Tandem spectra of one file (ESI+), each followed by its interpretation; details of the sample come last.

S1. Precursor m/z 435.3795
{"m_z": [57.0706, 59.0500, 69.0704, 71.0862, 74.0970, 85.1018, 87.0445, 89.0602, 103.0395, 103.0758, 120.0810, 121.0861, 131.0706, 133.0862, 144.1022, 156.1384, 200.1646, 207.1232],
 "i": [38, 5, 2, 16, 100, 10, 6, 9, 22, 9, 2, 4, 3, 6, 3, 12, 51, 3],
 "assignment": ["C4H9+", "C3H7O+", "", "C5H11+", "C4H12N+", "C6H13+", "C4H7O2+", "", "C4H7O3+", "C5H11O2+", "", "", "", "", "", "C9H18NO+", "C11H22NO2+", ""]}
Result: The ion is C23H51N2O5+. Another ion of the same compound would help confirm this. Estimated probability 0.96. Retention 10.4 min.

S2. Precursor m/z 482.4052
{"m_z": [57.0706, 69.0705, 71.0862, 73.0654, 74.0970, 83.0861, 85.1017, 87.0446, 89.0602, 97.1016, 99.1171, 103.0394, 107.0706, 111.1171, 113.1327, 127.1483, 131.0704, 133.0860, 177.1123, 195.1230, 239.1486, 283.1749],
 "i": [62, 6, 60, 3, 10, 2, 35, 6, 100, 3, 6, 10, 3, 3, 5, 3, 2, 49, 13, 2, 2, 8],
 "assignment": ["C4H9+", "C5H9+", "C5H11+", "", "", "", "C6H13+", "C4H7O2+", "", "", "C7H15+", "C4H7O3+", "", "", "C8H17+", "", "", "", "", "", "", ""]}
Result: Ion C25H56NO7+, likely [M+NH4]+ of C25H52O7; structure open. Estimated probability 0.91. Retention 10.4 min.
Candidates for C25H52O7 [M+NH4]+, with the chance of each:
- CCCCCCCCCCCCCOCCOCCOCCOCCOCCOCCO, p=30%
- CC(C)CCCCCCCCCCOCCOCCOCCOCCOCCOCCO, p=10%
- none of these, p=60%

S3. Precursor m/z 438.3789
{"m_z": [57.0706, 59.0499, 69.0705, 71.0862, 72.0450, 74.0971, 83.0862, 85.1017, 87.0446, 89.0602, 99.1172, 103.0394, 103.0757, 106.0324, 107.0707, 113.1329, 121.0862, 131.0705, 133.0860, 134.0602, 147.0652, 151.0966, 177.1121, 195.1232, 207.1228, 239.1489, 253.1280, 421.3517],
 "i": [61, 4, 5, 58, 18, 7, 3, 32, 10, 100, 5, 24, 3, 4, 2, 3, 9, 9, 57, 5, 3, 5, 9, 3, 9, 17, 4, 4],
 "assignment": ["C4H9+", "C3H7O+", "C5H9+", "C5H11+", "", "", "", "C6H13+", "C4H7O2+", "", "C7H15+", "C4H7O3+", "", "", "", "", "C5H13O3+", "C6H11O3+", "", "", "", "C6H15O4+", "", "", "C9H19O5+", "C10H23O6+", "", ""]}
Result: Ion C23H52NO6+, likely [M+NH4]+ of C23H48O6; structure open. Estimated probability 0.96. Retention 10.4 min.
Candidates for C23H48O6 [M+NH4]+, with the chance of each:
- 2-[2-[2-[2-(2-tridecoxyethoxy)ethoxy]ethoxy]ethoxy]ethanol, CCCCCCCCCCCCCOCCOCCOCCOCCOCCO, p=30%
- none of these, p=70%

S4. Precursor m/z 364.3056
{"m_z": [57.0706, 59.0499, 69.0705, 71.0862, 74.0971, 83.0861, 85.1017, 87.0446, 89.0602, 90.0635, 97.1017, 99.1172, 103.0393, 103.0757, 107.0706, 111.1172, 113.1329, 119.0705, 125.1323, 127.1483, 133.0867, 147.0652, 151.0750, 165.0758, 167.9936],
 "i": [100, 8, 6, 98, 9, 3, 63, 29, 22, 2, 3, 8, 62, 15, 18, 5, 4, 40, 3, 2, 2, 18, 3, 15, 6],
 "assignment": ["C4H9+", "C3H7O+", "C5H9+", "C5H11+", "", "", "C6H13+", "C4H7O2+", "", "", "", "C7H15+", "C4H7O3+", "C5H11O2+", "C4H11O3+", "C8H15+", "C8H17+", "C5H11O3+", "", "", "", "C6H11O4+", "", "C6H13O5+", ""]}
Result: Ion C19H42NO5+, likely [M+NH4]+ of C19H38O5; structure open. Estimated probability 0.96. Retention 10.4 min.
Candidates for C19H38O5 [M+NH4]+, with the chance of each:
- 2-[2-(2-tridecoxyethoxy)ethoxy]acetic acid, CCCCCCCCCCCCCOCCOCCOCC(=O)O, p=36%
- none of these, p=64%

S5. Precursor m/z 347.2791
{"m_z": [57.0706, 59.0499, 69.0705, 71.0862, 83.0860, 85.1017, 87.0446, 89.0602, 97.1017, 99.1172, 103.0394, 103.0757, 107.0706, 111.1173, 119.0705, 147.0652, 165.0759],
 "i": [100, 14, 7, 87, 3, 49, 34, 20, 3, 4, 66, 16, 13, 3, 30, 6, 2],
 "assignment": ["C4H9+", "C3H7O+", "C5H9+", "C5H11+", "", "C6H13+", "C4H7O2+", "", "", "C7H15+", "C4H7O3+", "C5H11O2+", "C4H11O3+", "", "C5H11O3+", "C6H11O4+", ""]}
Result: Ion C19H39O5+, likely [M+H]+ of C19H38O5; structure open. Estimated probability 0.99. Retention 10.4 min.
Candidates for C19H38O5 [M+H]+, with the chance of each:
- 2-[2-(2-tridecoxyethoxy)ethoxy]acetic acid, CCCCCCCCCCCCCOCCOCCOCC(=O)O, p=48%
- none of these, p=52%

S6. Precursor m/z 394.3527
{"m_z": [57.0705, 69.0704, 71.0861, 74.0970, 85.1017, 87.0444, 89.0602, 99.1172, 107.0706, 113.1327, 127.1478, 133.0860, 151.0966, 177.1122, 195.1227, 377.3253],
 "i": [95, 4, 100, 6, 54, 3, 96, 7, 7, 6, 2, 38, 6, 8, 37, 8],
 "assignment": ["C4H9+", "C5H9+", "C5H11+", "", "C6H13+", "", "", "C7H15+", "C4H11O3+", "C8H17+", "", "", "C6H15O4+", "", "C8H19O5+", ""]}
Result: Ion C21H48NO5+, likely [M+NH4]+ of C21H44O5; structure open. Likely class: Organooxygen compounds. Estimated probability 0.98. Retention 10.4 min.
Candidates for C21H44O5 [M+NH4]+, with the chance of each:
- 2-[2-[2-(2-tridecoxyethoxy)ethoxy]ethoxy]ethanol, CCCCCCCCCCCCCOCCOCCOCCOCCO, p=30%
- 2-[2-[2-[2-(11-methyldodecoxy)ethoxy]ethoxy]ethoxy]ethanol, CC(C)CCCCCCCCCCOCCOCCOCCOCCO, p=5%
- none of these, p=65%

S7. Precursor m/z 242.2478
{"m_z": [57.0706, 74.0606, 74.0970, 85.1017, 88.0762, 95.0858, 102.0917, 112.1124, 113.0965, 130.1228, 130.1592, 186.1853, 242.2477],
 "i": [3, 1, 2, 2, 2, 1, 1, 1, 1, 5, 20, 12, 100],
 "assignment": ["C4H9+", "", "C4H12N+", "C6H13+", "C4H10NO+", "", "", "C7H14N+", "C7H13O+", "C7H16NO+", "C8H20N+", "C11H24NO+ loss of C4H8", "C15H32NO+ (precursor)"]}
Result: Ion C15H32NO+, likely [M+H]+ of C15H31NO; structure open. Likely class: Fatty Acyls. Estimated probability 1.00. Retention 10.5 min.

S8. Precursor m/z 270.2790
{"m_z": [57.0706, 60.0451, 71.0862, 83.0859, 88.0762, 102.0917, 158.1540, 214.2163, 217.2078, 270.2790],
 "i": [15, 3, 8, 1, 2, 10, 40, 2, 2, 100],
 "assignment": ["C4H9+", "C2H6NO+", "C5H11+", "", "C4H10NO+", "C5H12NO+", "C9H20NO+", "C13H28NO+ loss of C4H8", "", "C17H36NO+ (precursor)"]}
Result: Ion C17H36NO+, likely [M+H]+ of C17H35NO; structure open. Estimated probability 0.99. Retention 10.5 min.
Candidates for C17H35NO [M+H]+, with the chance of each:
- N-(2-ethylhexyl)-3,5,5-trimethylhexanamide, CCCCC(CC)CNC(=O)CC(C)CC(C)(C)C, p=15%
- CCCCCCCCNC(=O)CC(C)CC(C)(C)C (in silico), p=3%
- none of these, p=82%

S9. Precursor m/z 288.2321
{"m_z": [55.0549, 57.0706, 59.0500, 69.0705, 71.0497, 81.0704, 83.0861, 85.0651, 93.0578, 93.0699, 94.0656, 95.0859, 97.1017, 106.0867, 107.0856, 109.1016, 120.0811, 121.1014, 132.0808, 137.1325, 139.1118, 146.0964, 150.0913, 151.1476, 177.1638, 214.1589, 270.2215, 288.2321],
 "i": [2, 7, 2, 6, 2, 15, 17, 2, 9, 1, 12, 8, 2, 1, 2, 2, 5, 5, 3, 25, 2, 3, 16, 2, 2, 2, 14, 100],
 "assignment": ["C4H7+", "C4H9+", "C3H7O+", "C5H9+", "C4H7O+", "C6H9+", "C6H11+", "C5H9O+", "C6H7N+•", "C7H9+", "C6H8N+", "C7H11+", "C7H13+", "", "C8H11+", "C8H13+", "C8H10N+", "C9H13+", "C9H10N+", "C10H17+", "C9H15O+", "C10H12N+", "C9H12NO+", "C11H19+", "C13H21+", "C15H20N+ loss of C4H10O", "C19H28N+ loss of H2O", "C19H30NO+ (precursor)"]}
Result: The ion is C19H30NO+. Likely class: Prenol lipids. Estimated probability 0.99. Retention 10.5 min.

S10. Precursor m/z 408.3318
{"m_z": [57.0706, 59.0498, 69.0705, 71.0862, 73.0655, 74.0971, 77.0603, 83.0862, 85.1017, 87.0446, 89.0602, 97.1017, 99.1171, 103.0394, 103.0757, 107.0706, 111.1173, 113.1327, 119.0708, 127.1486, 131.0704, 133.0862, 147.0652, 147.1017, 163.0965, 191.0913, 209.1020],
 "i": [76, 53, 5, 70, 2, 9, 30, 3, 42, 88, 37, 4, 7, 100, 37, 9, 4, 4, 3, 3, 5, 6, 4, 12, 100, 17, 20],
 "assignment": ["C4H9+", "C3H7O+", "C5H9+", "C5H11+", "", "", "C3H9O2+", "", "C6H13+", "C4H7O2+", "", "", "C7H15+", "C4H7O3+", "C5H11O2+", "C4H11O3+", "C8H15+", "C8H17+", "", "", "C6H11O3+", "", "C6H11O4+", "C7H15O3+", "C7H15O4+", "C8H15O5+", "C8H17O6+"]}
Result: Ion C21H46NO6+, likely [M+NH4]+ of C21H42O6; structure open. Likely class: Carboxylic acids and derivatives. Estimated probability 0.99. Retention 10.6 min.
Candidates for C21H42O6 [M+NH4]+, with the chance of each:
- 2-[2-[2-(2-tridecoxyethoxy)ethoxy]ethoxy]acetic acid, CCCCCCCCCCCCCOCCOCCOCCOCC(=O)O, p=30%
- none of these, p=70%

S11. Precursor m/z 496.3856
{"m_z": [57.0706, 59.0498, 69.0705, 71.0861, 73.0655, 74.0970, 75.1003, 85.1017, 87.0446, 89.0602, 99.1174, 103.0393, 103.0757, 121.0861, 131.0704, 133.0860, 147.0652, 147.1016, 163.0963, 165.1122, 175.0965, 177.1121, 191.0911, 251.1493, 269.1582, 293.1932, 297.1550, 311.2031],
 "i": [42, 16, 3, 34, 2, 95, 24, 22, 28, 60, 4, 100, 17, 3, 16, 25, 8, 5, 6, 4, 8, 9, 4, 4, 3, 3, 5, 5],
 "assignment": ["C4H9+", "C3H7O+", "", "C5H11+", "", "", "", "C6H13+", "C4H7O2+", "C4H9O2+", "", "C4H7O3+", "C5H11O2+", "", "C6H11O3+", "C6H13O3+", "C6H11O4+", "C7H15O3+", "C7H15O4+", "", "C8H15O4+", "C8H17O4+", "", "C11H23O6+", "", "", "C12H25O8+", ""]}
Result: The ion is C25H54NO8+. Likely class: Carboxylic acids and derivatives. Estimated probability 0.93. Retention 10.6 min.

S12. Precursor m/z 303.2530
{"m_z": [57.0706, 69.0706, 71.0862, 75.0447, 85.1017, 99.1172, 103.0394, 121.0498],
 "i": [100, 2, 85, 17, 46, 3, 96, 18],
 "assignment": ["C4H9+", "", "C5H11+", "C3H7O2+", "C6H13+", "", "C4H7O3+", "C4H9O4+"]}
Result: Ion C17H35O4+, likely [M+H]+ of C17H34O4; structure open. Estimated probability 0.93. Retention 10.6 min.

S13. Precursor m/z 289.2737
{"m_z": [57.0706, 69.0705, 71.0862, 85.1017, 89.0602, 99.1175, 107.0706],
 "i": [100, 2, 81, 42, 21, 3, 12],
 "assignment": ["C4H9+", "", "C5H11+", "C6H13+", "", "", "C4H11O3+"]}
Result: Ion C17H37O3+, likely [M+H]+ of C17H36O3; structure open. Likely class: Organooxygen compounds. Estimated probability 0.99. Retention 10.6 min.
Candidates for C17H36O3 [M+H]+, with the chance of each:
- 2-(2-tridecoxyethoxy)ethanol, CCCCCCCCCCCCCOCCOCCO, p=27%
- none of these, p=73%

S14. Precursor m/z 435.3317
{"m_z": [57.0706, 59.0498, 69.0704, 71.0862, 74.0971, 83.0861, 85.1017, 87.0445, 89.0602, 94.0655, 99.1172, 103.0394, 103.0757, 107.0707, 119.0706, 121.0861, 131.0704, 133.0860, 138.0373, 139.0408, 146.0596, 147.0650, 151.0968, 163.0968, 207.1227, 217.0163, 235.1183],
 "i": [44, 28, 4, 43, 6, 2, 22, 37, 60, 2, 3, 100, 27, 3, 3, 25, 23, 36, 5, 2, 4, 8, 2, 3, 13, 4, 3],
 "assignment": ["C4H9+", "C3H7O+", "C5H9+", "C5H11+", "", "", "C6H13+", "C4H7O2+", "C4H9O2+", "", "", "C4H7O3+", "C5H11O2+", "", "", "C5H13O3+", "C6H11O3+", "C6H13O3+", "", "", "", "C6H11O4+", "", "", "C9H19O5+", "", ""]}
Result: Ion C23H47O7+, likely [M+H]+ of C23H46O7; structure open. Estimated probability 0.96. Retention 10.6 min.
Candidates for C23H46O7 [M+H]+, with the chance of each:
- CCCCCCCCCCCCCOC(=O)COCCOCCOCCOCCO, p=26%
- CCCCCCCCCCCCCOCCOCCOCCOCCOCC(=O)O, p=7%
- none of these, p=67%

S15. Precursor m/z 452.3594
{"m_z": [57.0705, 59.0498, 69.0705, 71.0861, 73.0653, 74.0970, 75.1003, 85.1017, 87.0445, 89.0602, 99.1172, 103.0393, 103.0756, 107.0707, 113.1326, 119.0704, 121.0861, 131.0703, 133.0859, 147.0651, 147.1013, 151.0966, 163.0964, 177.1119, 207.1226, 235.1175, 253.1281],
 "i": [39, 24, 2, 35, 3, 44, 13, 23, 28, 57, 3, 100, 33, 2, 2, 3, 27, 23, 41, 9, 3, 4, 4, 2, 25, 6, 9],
 "assignment": ["C4H9+", "C3H7O+", "", "C5H11+", "", "", "", "C6H13+", "C4H7O2+", "C4H9O2+", "", "C4H7O3+", "C5H11O2+", "", "", "", "C5H13O3+", "C6H11O3+", "C6H13O3+", "C6H11O4+", "", "", "", "", "C9H19O5+", "C10H19O6+", "C10H21O7+"]}
Result: The ion is C23H50NO7+. Estimated probability 0.99. Retention 10.6 min.

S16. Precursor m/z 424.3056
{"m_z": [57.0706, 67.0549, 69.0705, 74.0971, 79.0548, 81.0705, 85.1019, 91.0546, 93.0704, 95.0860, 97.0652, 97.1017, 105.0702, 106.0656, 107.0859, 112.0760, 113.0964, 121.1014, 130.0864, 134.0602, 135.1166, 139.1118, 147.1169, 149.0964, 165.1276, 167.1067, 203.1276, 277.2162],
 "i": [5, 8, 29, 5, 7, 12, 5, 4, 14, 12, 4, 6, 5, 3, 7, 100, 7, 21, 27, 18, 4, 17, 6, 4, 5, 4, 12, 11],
 "assignment": ["C4H9+", "C5H7+", "C5H9+", "C4H12N+", "C6H7+", "C6H9+", "C6H13+", "", "C7H9+", "C7H11+", "", "C7H13+", "C8H9+", "", "C8H11+", "C6H10NO+", "C7H13O+", "C9H13+", "C6H12NO2+", "C8H8NO+", "", "C9H15O+", "C11H15+", "C10H13O+", "C11H17O+", "C10H15O2+", "C10H19O4+", "C18H29O2+"]}
Result: Best ion formula, uncertain: C24H42NO5+. Estimated probability 0.84. Retention 10.6 min.

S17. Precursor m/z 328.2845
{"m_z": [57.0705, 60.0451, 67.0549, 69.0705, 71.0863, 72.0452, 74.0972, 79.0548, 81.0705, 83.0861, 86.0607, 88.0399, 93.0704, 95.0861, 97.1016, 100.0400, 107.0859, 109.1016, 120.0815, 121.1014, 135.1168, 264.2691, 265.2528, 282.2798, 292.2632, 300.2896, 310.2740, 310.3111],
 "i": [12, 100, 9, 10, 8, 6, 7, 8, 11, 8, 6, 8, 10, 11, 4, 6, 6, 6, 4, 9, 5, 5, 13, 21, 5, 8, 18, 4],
 "assignment": ["C4H9+", "C2H6NO+", "C5H7+", "C5H9+", "C5H11+", "C3H6NO+", "C4H12N+", "C6H7+", "C6H9+", "C6H11+", "C4H8NO+", "C3H6NO2+", "C7H9+", "C7H11+", "", "C4H6NO2+", "C8H11+", "C8H13+", "", "C9H13+", "C10H15+", "C18H34N+ loss of CH2O2 + H2O", "C18H33O+ loss of CH5NO2", "C18H36NO+ loss of CH2O2", "", "C18H38NO2+ loss of CO", "C19H36NO2+ loss of H2O", ""]}
Result: The ion is C19H38NO3+. Estimated probability 1.00. Retention 10.6 min.

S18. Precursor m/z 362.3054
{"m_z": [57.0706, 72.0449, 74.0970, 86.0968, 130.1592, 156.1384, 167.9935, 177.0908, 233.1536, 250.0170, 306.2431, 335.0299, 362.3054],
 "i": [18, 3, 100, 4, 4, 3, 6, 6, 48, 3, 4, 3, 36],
 "assignment": ["C4H9+", "", "C4H12N+", "", "C8H20N+", "", "", "C11H13O2+", "C15H21O2+", "", "", "", "C23H40NO2+ (precursor)"]}
Result: The ion is C23H40NO2+. Likely class: Benzene and substituted derivatives. Estimated probability 1.00. Retention 10.8 min.

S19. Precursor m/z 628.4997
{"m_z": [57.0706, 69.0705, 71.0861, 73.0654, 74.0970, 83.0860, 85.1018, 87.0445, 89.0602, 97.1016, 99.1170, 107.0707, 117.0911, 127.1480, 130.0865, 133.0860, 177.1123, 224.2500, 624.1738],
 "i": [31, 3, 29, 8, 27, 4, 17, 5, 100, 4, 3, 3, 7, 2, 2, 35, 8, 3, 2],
 "assignment": ["C4H9+", "", "C5H11+", "C4H9O+", "", "C6H11+", "C6H13+", "C4H7O2+", "C4H9O2+", "C7H13+", "", "", "C6H13O2+", "", "", "C6H13O3+", "C8H17O4+", "", ""]}
Result: The ion is C32H70NO10+. Likely class: Organooxygen compounds. Estimated probability 0.99. Retention 10.9 min.

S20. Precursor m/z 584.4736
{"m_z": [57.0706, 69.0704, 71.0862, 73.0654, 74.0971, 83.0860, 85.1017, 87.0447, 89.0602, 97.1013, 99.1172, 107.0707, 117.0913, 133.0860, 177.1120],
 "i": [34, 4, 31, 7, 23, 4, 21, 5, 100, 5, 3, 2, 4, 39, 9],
 "assignment": ["C4H9+", "C5H9+", "C5H11+", "C4H9O+", "", "", "C6H13+", "C4H7O2+", "C4H9O2+", "C7H13+", "", "", "", "C6H13O3+", "C8H17O4+"]}
Result: The ion is C30H66NO9+. Estimated probability 1.00. Retention 10.9 min.

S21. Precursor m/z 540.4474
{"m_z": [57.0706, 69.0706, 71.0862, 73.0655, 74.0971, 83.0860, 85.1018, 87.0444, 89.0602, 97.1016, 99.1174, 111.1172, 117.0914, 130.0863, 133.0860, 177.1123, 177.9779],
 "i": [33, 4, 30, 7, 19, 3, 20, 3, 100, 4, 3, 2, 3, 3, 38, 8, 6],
 "assignment": ["C4H9+", "", "C5H11+", "C4H9O+", "", "", "C6H13+", "", "", "", "", "", "", "", "", "", ""]}
Result: Ion C28H62NO8+, likely [M+NH4]+ of C28H58O8; structure open. Likely class: Organooxygen compounds. Estimated probability 0.97. Retention 10.9 min.
Candidates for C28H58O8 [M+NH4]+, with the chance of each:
- CCCCCCCCCCCCCCOCCOCCOCCOCCOCCOCCOCCO, p=48%
- none of these, p=52%

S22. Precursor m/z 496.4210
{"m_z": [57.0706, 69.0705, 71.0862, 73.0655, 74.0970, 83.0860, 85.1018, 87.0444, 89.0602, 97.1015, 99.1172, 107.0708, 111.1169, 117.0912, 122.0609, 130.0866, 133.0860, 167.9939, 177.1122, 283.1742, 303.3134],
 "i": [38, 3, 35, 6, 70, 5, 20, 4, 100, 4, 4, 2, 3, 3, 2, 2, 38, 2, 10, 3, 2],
 "assignment": ["C4H9+", "", "C5H11+", "C4H9O+", "", "C6H11+", "C6H13+", "", "", "", "", "", "", "", "", "", "", "", "", "", ""]}
Result: The ion is C26H58NO7+. Likely class: Organooxygen compounds. Estimated probability 0.96. Retention 11.0 min.

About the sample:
Mass spectrometer: Q Exactive HF
Preparation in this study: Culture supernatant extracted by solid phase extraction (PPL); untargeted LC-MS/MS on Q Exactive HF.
Material: culture supernatant
Extract: solid phase extraction (PPL)
Project: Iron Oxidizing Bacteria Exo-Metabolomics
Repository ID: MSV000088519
